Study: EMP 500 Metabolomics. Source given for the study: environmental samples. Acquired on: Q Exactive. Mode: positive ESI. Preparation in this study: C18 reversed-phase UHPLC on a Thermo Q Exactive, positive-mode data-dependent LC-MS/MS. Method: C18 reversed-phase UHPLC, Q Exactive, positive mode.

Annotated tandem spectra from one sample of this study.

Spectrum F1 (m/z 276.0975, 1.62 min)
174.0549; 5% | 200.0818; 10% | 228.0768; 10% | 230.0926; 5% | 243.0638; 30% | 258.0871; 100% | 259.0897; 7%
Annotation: Fragments: 258.0871 C13H12N3O3+, 230.0926 C12H12N3O2+, 228.0768 C12H10N3O2+, 200.0818 C11H10N3O+. Ion C13H14N3O4+, likely [M+H]+ of C13H13N3O4; structure open. (p = 0.94)

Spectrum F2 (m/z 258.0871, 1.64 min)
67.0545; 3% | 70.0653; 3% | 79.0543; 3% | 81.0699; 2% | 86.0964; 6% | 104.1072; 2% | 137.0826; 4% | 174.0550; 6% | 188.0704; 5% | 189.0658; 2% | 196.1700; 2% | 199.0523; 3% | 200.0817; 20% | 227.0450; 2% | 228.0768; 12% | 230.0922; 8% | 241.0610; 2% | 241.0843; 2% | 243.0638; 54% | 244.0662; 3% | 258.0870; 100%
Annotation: Fragment formulas: 228.0768 C12H10N3O2+, 200.0817 C11H10N3O+. Composition C13H12N3O3+; not identified further. (p = 0.95)

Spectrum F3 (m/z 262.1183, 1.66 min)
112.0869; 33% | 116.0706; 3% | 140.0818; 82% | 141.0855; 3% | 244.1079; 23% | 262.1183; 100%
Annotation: Composition C13H16N3O3+; not identified further. (p = 0.95)

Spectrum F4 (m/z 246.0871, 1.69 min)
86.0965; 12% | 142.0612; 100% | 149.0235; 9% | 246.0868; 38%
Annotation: Best ion formula, uncertain: C12H12N3O3+. This ion alone may not settle the call. (p = 0.69)

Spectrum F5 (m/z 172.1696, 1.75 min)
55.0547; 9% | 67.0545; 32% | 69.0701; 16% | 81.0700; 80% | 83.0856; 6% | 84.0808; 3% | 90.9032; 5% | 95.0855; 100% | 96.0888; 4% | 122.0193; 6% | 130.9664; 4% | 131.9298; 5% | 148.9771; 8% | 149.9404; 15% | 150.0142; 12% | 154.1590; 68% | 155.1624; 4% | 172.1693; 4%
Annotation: Ion C10H22NO+, likely [M+H]+ of C10H21NO; structure open. (p = 0.90)

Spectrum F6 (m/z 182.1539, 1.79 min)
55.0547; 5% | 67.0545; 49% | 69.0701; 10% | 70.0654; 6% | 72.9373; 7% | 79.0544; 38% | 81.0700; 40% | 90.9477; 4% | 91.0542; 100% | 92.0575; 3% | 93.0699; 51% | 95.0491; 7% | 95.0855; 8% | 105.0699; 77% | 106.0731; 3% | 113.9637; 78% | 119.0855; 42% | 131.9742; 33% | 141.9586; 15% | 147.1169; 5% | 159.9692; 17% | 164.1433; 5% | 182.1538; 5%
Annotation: Peaks explained: 105.0699 C8H9+, 93.0699 C7H9+, 91.0542 C7H7+, 67.0545 C5H7+. Composition C11H20NO+; not identified further. (p = 1.00)

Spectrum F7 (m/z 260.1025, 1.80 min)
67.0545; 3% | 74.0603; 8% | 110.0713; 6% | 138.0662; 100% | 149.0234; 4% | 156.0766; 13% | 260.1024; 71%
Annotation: Peaks explained: 156.0766 C6H10N3O2+, 138.0662 C6H8N3O+, 110.0713 C5H8N3+, 74.0603 C3H8NO+. Best ion formula, uncertain: C13H14N3O3+. (p = 0.68)

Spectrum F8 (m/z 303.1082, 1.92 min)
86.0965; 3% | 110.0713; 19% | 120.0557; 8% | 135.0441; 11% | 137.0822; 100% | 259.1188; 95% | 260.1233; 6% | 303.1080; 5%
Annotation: Assigned ions: 259.1188 C13H15N4O2+, 137.0822 C6H9N4+. Formula C14H14N4O4 ([M+H]+), rings plus double bonds: 10. No structure assigned.

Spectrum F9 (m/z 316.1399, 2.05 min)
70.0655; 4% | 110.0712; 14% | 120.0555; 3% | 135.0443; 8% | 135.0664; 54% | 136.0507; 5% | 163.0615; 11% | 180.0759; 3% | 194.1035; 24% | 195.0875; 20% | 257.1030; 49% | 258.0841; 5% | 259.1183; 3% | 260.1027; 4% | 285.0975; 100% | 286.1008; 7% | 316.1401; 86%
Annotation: Composition C15H18N5O3+; not identified further. (p = 0.98)

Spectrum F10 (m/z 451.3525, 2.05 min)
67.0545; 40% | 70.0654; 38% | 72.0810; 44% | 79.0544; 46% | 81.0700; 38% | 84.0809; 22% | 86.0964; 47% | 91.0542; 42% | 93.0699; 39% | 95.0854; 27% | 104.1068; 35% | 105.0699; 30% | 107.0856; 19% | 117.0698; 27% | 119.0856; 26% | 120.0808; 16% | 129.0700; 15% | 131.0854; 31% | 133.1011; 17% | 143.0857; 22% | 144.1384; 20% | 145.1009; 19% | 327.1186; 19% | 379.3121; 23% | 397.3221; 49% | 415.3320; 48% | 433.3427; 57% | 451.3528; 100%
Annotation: Formula only (level 4): C26H46N2O4, [M+H]+.

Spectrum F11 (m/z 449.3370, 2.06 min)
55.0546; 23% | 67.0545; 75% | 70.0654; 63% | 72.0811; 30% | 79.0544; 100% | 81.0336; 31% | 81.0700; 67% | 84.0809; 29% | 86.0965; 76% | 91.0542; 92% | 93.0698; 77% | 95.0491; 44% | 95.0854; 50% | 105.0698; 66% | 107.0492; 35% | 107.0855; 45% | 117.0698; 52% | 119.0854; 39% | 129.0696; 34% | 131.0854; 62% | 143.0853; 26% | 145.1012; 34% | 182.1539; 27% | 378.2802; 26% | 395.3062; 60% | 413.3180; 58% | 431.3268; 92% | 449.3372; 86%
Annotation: Composition C26H45N2O4+; not identified further. (p = 0.98)

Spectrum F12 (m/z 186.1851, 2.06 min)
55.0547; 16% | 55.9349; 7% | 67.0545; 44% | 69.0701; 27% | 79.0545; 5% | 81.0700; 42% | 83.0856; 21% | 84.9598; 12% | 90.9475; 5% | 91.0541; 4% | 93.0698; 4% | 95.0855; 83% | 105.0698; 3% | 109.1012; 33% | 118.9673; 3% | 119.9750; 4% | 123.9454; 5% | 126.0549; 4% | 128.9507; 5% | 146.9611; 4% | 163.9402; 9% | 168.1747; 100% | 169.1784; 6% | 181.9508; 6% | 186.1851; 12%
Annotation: Ion C11H24NO+, likely [M+H]+ of C11H23NO; structure open. (p = 0.92)
